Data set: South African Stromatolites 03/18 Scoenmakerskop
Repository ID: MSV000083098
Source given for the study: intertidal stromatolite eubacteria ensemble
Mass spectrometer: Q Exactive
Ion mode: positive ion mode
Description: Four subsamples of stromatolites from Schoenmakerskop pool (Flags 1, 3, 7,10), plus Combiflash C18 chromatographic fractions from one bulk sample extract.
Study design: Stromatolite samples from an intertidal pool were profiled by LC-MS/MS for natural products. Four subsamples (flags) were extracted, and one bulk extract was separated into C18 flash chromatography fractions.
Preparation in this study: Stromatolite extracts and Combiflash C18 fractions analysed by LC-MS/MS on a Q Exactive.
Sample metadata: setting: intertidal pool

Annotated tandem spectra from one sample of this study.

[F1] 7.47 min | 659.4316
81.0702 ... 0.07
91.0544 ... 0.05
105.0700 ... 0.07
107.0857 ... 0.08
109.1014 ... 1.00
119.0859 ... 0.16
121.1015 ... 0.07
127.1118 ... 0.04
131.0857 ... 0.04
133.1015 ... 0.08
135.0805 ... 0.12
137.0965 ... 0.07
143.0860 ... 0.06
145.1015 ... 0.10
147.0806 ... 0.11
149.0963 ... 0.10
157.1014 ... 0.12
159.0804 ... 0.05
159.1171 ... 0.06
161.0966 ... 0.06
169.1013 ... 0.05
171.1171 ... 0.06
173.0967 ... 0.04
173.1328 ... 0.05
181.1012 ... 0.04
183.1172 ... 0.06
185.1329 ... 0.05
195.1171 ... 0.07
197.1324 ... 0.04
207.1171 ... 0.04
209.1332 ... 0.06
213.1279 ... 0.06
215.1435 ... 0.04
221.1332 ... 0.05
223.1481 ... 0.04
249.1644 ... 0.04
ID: [M+H]+ of Fucoxanthin (C42H58O6); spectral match. CC(=O)OC1CC(C)(C)C(=C=CC(C)=CC=CC(C)=CC=CC=C(C)C=CC=C(C)C(=O)CC23OC2(C)CC(O)CC3(C)C)C(C)(O)C1. Class: Prenol lipids.
Assigned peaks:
- m/z 81.0702 C6H9+
- m/z 105.0700 C8H9+
- m/z 107.0857 C8H11+
- m/z 109.1014 C8H13+
- m/z 119.0859 C9H11+
- m/z 121.1015 C9H13+
- m/z 127.1118 C8H15O+
- m/z 131.0857 C10H11+
- m/z 133.1015 C10H13+
- m/z 135.0805 C9H11O+
- m/z 137.0965 C9H13O+
- m/z 143.0860 C11H11+
- m/z 145.1015 C11H13+
- m/z 147.0806 C10H11O+
- m/z 149.0963 C10H13O+
- m/z 157.1014 C12H13+
- m/z 159.0804 C11H11O+
- m/z 159.1171 C12H15+
- m/z 161.0966 C11H13O+
- m/z 169.1013 C13H13+
- m/z 171.1171 C13H15+
- m/z 173.0967 C12H13O+
- m/z 173.1328 C13H17+
- m/z 183.1172 C14H15+
- m/z 185.1329 C14H17+
- m/z 195.1171 C15H15+
- m/z 197.1324 C15H17+
- m/z 207.1171 C16H15+
- m/z 209.1332 C16H17+
- m/z 213.1279 C15H17O+
- m/z 215.1435 C15H19O+
- m/z 221.1332 C17H17+
- m/z 223.1481 C17H19+

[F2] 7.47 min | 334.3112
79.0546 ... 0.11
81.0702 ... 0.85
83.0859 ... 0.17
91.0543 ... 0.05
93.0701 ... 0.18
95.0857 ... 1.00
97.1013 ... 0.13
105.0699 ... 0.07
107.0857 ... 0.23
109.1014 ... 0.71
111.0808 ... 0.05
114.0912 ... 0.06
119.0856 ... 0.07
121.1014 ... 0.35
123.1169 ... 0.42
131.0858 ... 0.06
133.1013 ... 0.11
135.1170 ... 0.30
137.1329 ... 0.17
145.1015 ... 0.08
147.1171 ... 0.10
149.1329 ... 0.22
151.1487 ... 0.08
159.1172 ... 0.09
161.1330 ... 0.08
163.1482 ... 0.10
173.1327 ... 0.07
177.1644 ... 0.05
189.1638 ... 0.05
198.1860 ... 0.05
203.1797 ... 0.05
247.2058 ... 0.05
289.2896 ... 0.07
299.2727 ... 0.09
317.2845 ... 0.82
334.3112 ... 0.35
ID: The ion is C22H40NO+. (p = 1.00).
Assigned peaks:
- m/z 79.0546 C6H7+
- m/z 81.0702 C6H9+
- m/z 83.0859 C6H11+
- m/z 91.0543 C7H7+
- m/z 93.0701 C7H9+
- m/z 95.0857 C7H11+
- m/z 97.1013 C7H13+
- m/z 105.0699 C8H9+
- m/z 107.0857 C8H11+
- m/z 109.1014 C8H13+
- m/z 111.0808 C7H11O+
- m/z 114.0912 C6H12NO+
- m/z 119.0856 C9H11+
- m/z 121.1014 C9H13+
- m/z 123.1169 C9H15+
- m/z 131.0858 C10H11+
- m/z 133.1013 C10H13+
- m/z 135.1170 C10H15+
- m/z 137.1329 C10H17+
- m/z 145.1015 C11H13+
- m/z 147.1171 C11H15+
- m/z 149.1329 C11H17+
- m/z 151.1487 C11H19+
- m/z 159.1172 C12H15+
- m/z 161.1330 C12H17+
- m/z 163.1482 C12H19+
- m/z 173.1327 C13H17+
- m/z 177.1644 C13H21+
- m/z 189.1638 C14H21+
- m/z 198.1860 C12H24NO+
- m/z 203.1797 C15H23+
- m/z 247.2058 C17H27O+ loss of C5H13N
- m/z 289.2896 C21H37+ loss of CH3NO
- m/z 299.2727 C22H35+ loss of H2O + NH3
- m/z 317.2845 C22H37O+ loss of NH3
- m/z 334.3112 precursor

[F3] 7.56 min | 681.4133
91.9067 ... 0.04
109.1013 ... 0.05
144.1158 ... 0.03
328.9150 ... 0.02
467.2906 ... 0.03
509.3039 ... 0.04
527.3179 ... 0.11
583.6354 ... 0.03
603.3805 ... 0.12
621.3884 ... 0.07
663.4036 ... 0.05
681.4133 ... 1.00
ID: Ion C42H58NaO6+, likely [M+Na]+ of C42H58O6; structure open. Class: Prenol lipids. (p = 0.96).
Assigned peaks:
- m/z 109.1013 C8H13+
- m/z 509.3039 C33H42NaO3+
- m/z 527.3179 C35H43O4+
- m/z 603.3805 C40H52NaO3+ loss of C2H6O3
- m/z 663.4036 C42H56NaO5+ loss of H2O
- m/z 681.4133 precursor
Candidates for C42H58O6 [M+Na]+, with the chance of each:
- Fucoxanthin, CC(=O)OC1CC(C)(C)C(=C=CC(C)=CC=CC(C)=CC=CC=C(C)C=CC=C(C)C(=O)CC23OC2(C)CC(O)CC3(C)C)C(C)(O)C1 (0.30)
- none of these (0.70)

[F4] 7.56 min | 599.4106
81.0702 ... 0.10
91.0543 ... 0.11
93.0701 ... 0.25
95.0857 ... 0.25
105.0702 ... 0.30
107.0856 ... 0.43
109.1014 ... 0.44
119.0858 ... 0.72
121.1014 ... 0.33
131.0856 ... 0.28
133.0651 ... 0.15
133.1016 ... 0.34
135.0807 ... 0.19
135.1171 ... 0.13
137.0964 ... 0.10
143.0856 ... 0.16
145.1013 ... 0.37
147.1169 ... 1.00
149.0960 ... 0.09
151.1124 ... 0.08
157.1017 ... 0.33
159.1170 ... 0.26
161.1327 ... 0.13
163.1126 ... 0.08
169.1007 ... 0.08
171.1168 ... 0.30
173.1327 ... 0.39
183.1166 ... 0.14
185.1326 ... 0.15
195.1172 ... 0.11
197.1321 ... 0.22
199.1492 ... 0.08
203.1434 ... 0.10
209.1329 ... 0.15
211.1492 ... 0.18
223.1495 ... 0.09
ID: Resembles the [M+H]+ spectrum of Astaxanthin (CC(C=CC=C(C)C=CC1C(C)C(=O)C(=O)CC1(C)C)=CC=CC=C(C)C=CC=C(C)C=CC1C(C)C(=O)C(=O)CC1(C)C, m/z 597.3938); the precursor differs by +H2. Ion C40H55O4+, neutral C40H54O4. Likely change: two more hydrogens (a reduced form). The formula is firmer than the structure.
Assigned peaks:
- m/z 81.0702 C6H9+
- m/z 93.0701 C7H9+
- m/z 95.0857 C7H11+
- m/z 105.0702 C8H9+
- m/z 107.0856 C8H11+
- m/z 109.1014 C8H13+
- m/z 119.0858 C9H11+
- m/z 121.1014 C9H13+
- m/z 131.0856 C10H11+
- m/z 133.0651 C9H9O+
- m/z 133.1016 C10H13+
- m/z 135.0807 C9H11O+
- m/z 135.1171 C10H15+
- m/z 137.0964 C9H13O+
- m/z 143.0856 C11H11+
- m/z 145.1013 C11H13+
- m/z 147.1169 C11H15+
- m/z 157.1017 C12H13+
- m/z 159.1170 C12H15+
- m/z 161.1327 C12H17+
- m/z 163.1126 C11H15O+
- m/z 169.1007 C13H13+
- m/z 171.1168 C13H15+
- m/z 173.1327 C13H17+
- m/z 183.1166 C14H15+
- m/z 185.1326 C14H17+
- m/z 195.1172 C15H15+
- m/z 197.1321 C15H17+
- m/z 199.1492 C15H19+
- m/z 203.1434 C14H19O+
- m/z 209.1329 C16H17+
- m/z 211.1492 C16H19+

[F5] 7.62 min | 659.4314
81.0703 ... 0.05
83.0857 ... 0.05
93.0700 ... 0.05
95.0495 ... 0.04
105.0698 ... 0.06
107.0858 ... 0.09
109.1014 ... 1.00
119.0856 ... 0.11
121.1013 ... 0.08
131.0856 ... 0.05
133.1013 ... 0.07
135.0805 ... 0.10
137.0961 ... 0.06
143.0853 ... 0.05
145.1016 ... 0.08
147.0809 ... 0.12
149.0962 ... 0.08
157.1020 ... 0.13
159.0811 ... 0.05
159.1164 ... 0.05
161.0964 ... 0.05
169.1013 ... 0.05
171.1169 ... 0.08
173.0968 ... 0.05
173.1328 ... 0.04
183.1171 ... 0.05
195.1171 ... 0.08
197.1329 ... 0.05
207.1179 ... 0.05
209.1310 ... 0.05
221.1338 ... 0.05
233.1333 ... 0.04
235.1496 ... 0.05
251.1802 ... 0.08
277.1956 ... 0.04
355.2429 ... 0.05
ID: Fucoxanthin, C42H58O6, [M+H]+, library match (level 2). SMILES CC(=O)OC1CC(C)(C)C(=C=CC(C)=CC=CC(C)=CC=CC=C(C)C=CC=C(C)C(=O)CC23OC2(C)CC(O)CC3(C)C)C(C)(O)C1.
Assigned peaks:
- m/z 81.0703 C6H9+
- m/z 93.0700 C7H9+
- m/z 95.0495 C6H7O+
- m/z 105.0698 C8H9+
- m/z 107.0858 C8H11+
- m/z 109.1014 C8H13+
- m/z 119.0856 C9H11+
- m/z 121.1013 C9H13+
- m/z 131.0856 C10H11+
- m/z 133.1013 C10H13+
- m/z 135.0805 C9H11O+
- m/z 137.0961 C9H13O+
- m/z 143.0853 C11H11+
- m/z 145.1016 C11H13+
- m/z 147.0809 C10H11O+
- m/z 149.0962 C10H13O+
- m/z 157.1020 C12H13+
- m/z 159.0811 C11H11O+
- m/z 159.1164 C12H15+
- m/z 161.0964 C11H13O+
- m/z 169.1013 C13H13+
- m/z 171.1169 C13H15+
- m/z 173.0968 C12H13O+
- m/z 173.1328 C13H17+
- m/z 183.1171 C14H15+
- m/z 195.1171 C15H15+
- m/z 197.1329 C15H17+
- m/z 207.1179 C16H15+
- m/z 251.1802 C19H23+
- m/z 277.1956 C21H25+
- m/z 355.2429 C27H31+

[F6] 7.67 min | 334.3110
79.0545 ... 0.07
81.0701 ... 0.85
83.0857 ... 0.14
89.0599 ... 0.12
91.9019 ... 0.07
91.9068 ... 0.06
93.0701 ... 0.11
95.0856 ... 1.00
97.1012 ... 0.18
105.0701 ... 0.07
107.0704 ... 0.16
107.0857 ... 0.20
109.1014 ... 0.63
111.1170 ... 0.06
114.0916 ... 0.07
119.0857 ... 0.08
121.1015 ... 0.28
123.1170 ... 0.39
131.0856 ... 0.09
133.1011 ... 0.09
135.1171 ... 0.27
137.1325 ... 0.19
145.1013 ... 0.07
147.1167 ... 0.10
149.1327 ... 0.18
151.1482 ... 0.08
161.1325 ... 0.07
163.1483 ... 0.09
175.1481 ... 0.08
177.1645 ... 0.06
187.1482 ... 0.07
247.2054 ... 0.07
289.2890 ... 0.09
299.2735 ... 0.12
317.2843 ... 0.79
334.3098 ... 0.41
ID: The ion is C22H40NO+. (p = 1.00).
Assigned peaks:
- m/z 79.0545 C6H7+
- m/z 81.0701 C6H9+
- m/z 83.0857 C6H11+
- m/z 93.0701 C7H9+
- m/z 95.0856 C7H11+
- m/z 97.1012 C7H13+
- m/z 105.0701 C8H9+
- m/z 107.0857 C8H11+
- m/z 109.1014 C8H13+
- m/z 111.1170 C8H15+
- m/z 114.0916 C6H12NO+
- m/z 119.0857 C9H11+
- m/z 121.1015 C9H13+
- m/z 123.1170 C9H15+
- m/z 131.0856 C10H11+
- m/z 133.1011 C10H13+
- m/z 135.1171 C10H15+
- m/z 137.1325 C10H17+
- m/z 145.1013 C11H13+
- m/z 147.1167 C11H15+
- m/z 149.1327 C11H17+
- m/z 151.1482 C11H19+
- m/z 161.1325 C12H17+
- m/z 163.1483 C12H19+
- m/z 175.1481 C13H19+
- m/z 177.1645 C13H21+
- m/z 247.2054 C17H27O+ loss of C5H13N
- m/z 289.2890 C21H37+ loss of CH3NO
- m/z 299.2735 C22H35+ loss of H2O + NH3
- m/z 317.2843 C22H37O+ loss of NH3
- m/z 334.3098 precursor

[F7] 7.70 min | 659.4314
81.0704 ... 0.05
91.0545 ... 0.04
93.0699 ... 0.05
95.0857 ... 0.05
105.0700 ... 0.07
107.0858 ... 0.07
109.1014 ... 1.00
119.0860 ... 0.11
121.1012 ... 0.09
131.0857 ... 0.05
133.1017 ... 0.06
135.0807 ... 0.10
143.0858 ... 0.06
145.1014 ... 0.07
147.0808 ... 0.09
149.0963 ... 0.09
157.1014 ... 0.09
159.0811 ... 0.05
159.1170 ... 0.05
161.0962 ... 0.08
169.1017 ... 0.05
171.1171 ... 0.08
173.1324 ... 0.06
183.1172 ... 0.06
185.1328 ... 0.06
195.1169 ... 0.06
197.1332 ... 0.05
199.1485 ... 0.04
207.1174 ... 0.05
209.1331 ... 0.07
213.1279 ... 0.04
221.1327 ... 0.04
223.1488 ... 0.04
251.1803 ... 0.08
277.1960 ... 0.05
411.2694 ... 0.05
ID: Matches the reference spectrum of Fucoxanthin. Formula C42H58O6, ion [M+H]+, structure CC(=O)OC1CC(C)(C)C(=C=CC(C)=CC=CC(C)=CC=CC=C(C)C=CC=C(C)C(=O)CC23OC2(C)CC(O)CC3(C)C)C(C)(O)C1.
Assigned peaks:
- m/z 81.0704 C6H9+
- m/z 93.0699 C7H9+
- m/z 95.0857 C7H11+
- m/z 105.0700 C8H9+
- m/z 107.0858 C8H11+
- m/z 109.1014 C8H13+
- m/z 119.0860 C9H11+
- m/z 121.1012 C9H13+
- m/z 131.0857 C10H11+
- m/z 133.1017 C10H13+
- m/z 135.0807 C9H11O+
- m/z 143.0858 C11H11+
- m/z 145.1014 C11H13+
- m/z 147.0808 C10H11O+
- m/z 149.0963 C10H13O+
- m/z 157.1014 C12H13+
- m/z 159.0811 C11H11O+
- m/z 159.1170 C12H15+
- m/z 161.0962 C11H13O+
- m/z 169.1017 C13H13+
- m/z 171.1171 C13H15+
- m/z 173.1324 C13H17+
- m/z 183.1172 C14H15+
- m/z 185.1328 C14H17+
- m/z 195.1169 C15H15+
- m/z 197.1332 C15H17+
- m/z 199.1485 C15H19+
- m/z 207.1174 C16H15+
- m/z 209.1331 C16H17+
- m/z 213.1279 C15H17O+
- m/z 221.1327 C17H17+
- m/z 223.1488 C17H19+
- m/z 251.1803 C19H23+
- m/z 277.1960 C21H25+
- m/z 411.2694 C30H35O+

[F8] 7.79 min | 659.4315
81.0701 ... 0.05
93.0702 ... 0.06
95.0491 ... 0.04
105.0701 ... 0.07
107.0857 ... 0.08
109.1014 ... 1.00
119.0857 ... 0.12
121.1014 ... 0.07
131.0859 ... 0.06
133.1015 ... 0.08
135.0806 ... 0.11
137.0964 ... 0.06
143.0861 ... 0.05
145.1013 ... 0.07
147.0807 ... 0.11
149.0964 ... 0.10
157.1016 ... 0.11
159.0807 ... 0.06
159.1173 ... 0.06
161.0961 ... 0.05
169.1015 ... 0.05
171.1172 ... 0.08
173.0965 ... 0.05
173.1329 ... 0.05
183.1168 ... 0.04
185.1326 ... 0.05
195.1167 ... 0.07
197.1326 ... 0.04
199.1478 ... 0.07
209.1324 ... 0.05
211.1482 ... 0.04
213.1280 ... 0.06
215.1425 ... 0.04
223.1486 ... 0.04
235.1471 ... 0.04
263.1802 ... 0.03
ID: Neutral formula C42H58O6 ([M+H]+); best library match Fucoxanthin, SMILES CC(=O)OC1CC(C)(C)C(=C=CC(C)=CC=CC(C)=CC=CC=C(C)C=CC=C(C)C(=O)CC23OC2(C)CC(O)CC3(C)C)C(C)(O)C1. Regioisomers cannot be ruled out by MS2. Belongs to Lipids and lipid-like molecules / Prenol lipids.
Assigned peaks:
- m/z 81.0701 C6H9+
- m/z 93.0702 C7H9+
- m/z 95.0491 C6H7O+
- m/z 105.0701 C8H9+
- m/z 107.0857 C8H11+
- m/z 109.1014 C8H13+
- m/z 119.0857 C9H11+
- m/z 121.1014 C9H13+
- m/z 131.0859 C10H11+
- m/z 133.1015 C10H13+
- m/z 135.0806 C9H11O+
- m/z 137.0964 C9H13O+
- m/z 143.0861 C11H11+
- m/z 145.1013 C11H13+
- m/z 147.0807 C10H11O+
- m/z 149.0964 C10H13O+
- m/z 157.1016 C12H13+
- m/z 159.0807 C11H11O+
- m/z 159.1173 C12H15+
- m/z 161.0961 C11H13O+
- m/z 169.1015 C13H13+
- m/z 171.1172 C13H15+
- m/z 173.0965 C12H13O+
- m/z 173.1329 C13H17+
- m/z 183.1168 C14H15+
- m/z 185.1326 C14H17+
- m/z 195.1167 C15H15+
- m/z 197.1326 C15H17+
- m/z 199.1478 C15H19+
- m/z 209.1324 C16H17+
- m/z 211.1482 C16H19+
- m/z 213.1280 C15H17O+
- m/z 215.1425 C15H19O+
- m/z 223.1486 C17H19+
- m/z 263.1802 C20H23+

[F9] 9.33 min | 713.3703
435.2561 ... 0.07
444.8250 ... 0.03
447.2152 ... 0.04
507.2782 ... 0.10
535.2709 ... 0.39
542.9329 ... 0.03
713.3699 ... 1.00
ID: Unknown.

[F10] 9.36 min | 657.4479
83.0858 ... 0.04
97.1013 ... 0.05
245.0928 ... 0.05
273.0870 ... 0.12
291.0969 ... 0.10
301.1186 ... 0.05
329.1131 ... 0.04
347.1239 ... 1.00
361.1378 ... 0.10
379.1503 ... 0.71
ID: Unknown.

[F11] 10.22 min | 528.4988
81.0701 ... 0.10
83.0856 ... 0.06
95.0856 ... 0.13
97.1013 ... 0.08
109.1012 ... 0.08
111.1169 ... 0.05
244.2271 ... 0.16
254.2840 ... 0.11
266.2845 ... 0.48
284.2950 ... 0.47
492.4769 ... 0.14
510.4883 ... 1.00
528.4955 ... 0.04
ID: Ion C32H66NO4+, likely [M+H]+ of C32H65NO4; structure open. Class: Sphingolipids. (p = 1.00).
Assigned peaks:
- m/z 81.0701 C6H9+
- m/z 83.0856 C6H11+
- m/z 95.0856 C7H11+
- m/z 97.1013 C7H13+
- m/z 109.1012 C8H13+
- m/z 111.1169 C8H15+
- m/z 244.2271 C14H30NO2+
- m/z 254.2840 C17H36N+
- m/z 266.2845 C18H36N+
- m/z 284.2950 C18H38NO+
- m/z 492.4769 C32H62NO2+ loss of 2 H2O
- m/z 510.4883 C32H64NO3+ loss of H2O
- m/z 528.4955 precursor

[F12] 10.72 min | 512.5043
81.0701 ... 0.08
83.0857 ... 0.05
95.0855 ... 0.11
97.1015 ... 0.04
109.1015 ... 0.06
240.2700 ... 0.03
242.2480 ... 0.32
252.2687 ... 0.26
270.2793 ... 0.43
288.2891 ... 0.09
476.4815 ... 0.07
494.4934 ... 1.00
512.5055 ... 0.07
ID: Ion C32H66NO3+, likely [M+H]+ of C32H65NO3; structure open. Class: Sphingolipids. (p = 1.00).
Assigned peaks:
- m/z 81.0701 C6H9+
- m/z 83.0857 C6H11+
- m/z 95.0855 C7H11+
- m/z 109.1015 C8H13+
- m/z 242.2480 C15H32NO+
- m/z 252.2687 C17H34N+
- m/z 270.2793 C17H36NO+
- m/z 288.2891 C17H38NO2+
- m/z 494.4934 C32H64NO2+ loss of H2O
- m/z 512.5055 precursor

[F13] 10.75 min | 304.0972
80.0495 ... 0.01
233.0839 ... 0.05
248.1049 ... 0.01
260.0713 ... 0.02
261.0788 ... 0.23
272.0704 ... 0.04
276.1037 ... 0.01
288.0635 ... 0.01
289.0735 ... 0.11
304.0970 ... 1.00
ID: The ion is C19H14NO3+. (p = 1.00).
Assigned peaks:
- m/z 233.0839 C16H11NO+•
- m/z 260.0713 C17H10NO2+ loss of C2H4O
- m/z 261.0788 C17H11NO2+•
- m/z 272.0704 C18H10NO2+ loss of CH4O
- m/z 289.0735 C18H11NO3+•
- m/z 304.0970 precursor

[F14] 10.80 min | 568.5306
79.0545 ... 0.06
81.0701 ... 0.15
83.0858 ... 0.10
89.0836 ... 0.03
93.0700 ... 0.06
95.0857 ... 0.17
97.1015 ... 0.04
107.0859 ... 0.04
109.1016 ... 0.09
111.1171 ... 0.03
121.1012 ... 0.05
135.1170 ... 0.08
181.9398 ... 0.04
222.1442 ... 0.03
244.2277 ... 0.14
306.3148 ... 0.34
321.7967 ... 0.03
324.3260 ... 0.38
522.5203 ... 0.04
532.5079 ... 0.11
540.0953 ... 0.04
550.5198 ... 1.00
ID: Lipid Cer 35:1;O3 (C35H69NO4, [M+H]+); chains and positions are not fixed. (p = 0.98).
Assigned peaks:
- m/z 79.0545 C6H7+
- m/z 81.0701 C6H9+
- m/z 83.0858 C6H11+
- m/z 93.0700 C7H9+
- m/z 95.0857 C7H11+
- m/z 97.1015 C7H13+
- m/z 109.1016 C8H13+
- m/z 121.1012 C9H13+
- m/z 135.1170 C10H15+
- m/z 244.2277 C14H30NO2+
- m/z 324.3260 C21H42NO+
- m/z 532.5079 C35H66NO2+ loss of 2 H2O
- m/z 550.5198 C35H68NO3+ loss of H2O

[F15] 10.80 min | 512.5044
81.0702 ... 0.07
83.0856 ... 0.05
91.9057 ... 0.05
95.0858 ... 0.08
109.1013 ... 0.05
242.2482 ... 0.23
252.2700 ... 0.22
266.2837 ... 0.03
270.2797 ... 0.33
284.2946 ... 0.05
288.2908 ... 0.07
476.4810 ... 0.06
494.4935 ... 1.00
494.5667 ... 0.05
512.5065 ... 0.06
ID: Ion C32H66NO3+, likely [M+H]+ of C32H65NO3; structure open. Class: Sphingolipids. (p = 0.99).
Assigned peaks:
- m/z 81.0702 C6H9+
- m/z 83.0856 C6H11+
- m/z 95.0858 C7H11+
- m/z 109.1013 C8H13+
- m/z 242.2482 C15H32NO+
- m/z 270.2797 C17H36NO+
- m/z 284.2946 C18H38NO+
- m/z 288.2908 C17H38NO2+
- m/z 494.4935 C32H64NO2+ loss of H2O
- m/z 512.5065 precursor

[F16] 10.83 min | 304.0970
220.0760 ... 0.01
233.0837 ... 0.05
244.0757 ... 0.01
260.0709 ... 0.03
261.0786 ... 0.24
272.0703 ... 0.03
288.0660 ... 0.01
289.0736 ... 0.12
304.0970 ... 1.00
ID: The ion is C19H14NO3+. (p = 1.00).
Assigned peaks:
- m/z 220.0760 C15H10NO+ loss of C4H4O2
- m/z 233.0837 C16H11NO+•
- m/z 260.0709 C17H10NO2+ loss of C2H4O
- m/z 261.0786 C17H11NO2+•
- m/z 272.0703 C18H10NO2+ loss of CH4O
- m/z 288.0660 C18H10NO3+ loss of CH4
- m/z 289.0736 C18H11NO3+•
- m/z 304.0970 precursor

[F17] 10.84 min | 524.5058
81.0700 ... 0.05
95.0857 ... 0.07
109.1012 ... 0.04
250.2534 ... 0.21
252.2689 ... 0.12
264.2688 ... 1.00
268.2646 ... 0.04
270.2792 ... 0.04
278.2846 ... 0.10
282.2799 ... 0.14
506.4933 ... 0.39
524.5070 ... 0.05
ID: Cer 18:1;O2/15:0, C33H65NO3, [M+H]+; ceramide by its class-specific fragments.
Assigned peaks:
- m/z 81.0700 C6H9+
- m/z 95.0857 C7H11+
- m/z 250.2534 C17H32N+
- m/z 252.2689 C17H34N+
- m/z 264.2688 C18H34N+
- m/z 278.2846 C19H36N+
- m/z 282.2799 C18H36NO+
- m/z 506.4933 C33H64NO2+ loss of H2O
- m/z 524.5070 precursor

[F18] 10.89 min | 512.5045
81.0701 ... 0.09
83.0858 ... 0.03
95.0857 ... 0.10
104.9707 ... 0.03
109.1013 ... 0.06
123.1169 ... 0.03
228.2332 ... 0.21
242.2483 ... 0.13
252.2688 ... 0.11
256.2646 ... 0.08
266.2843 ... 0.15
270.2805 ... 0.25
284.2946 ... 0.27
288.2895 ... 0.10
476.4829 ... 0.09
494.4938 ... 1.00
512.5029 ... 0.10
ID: Ion C32H66NO3+, likely [M+H]+ of C32H65NO3; structure open. Class: Sphingolipids. (p = 0.96).
Assigned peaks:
- m/z 81.0701 C6H9+
- m/z 95.0857 C7H11+
- m/z 109.1013 C8H13+
- m/z 228.2332 C14H30NO+
- m/z 242.2483 C15H32NO+
- m/z 252.2688 C17H34N+
- m/z 256.2646 C16H34NO+
- m/z 266.2843 C18H36N+
- m/z 270.2805 C17H36NO+
- m/z 284.2946 C18H38NO+
- m/z 288.2895 C17H38NO2+
- m/z 476.4829 C32H62NO+ loss of 2 H2O
- m/z 494.4938 C32H64NO2+ loss of H2O
- m/z 512.5029 precursor
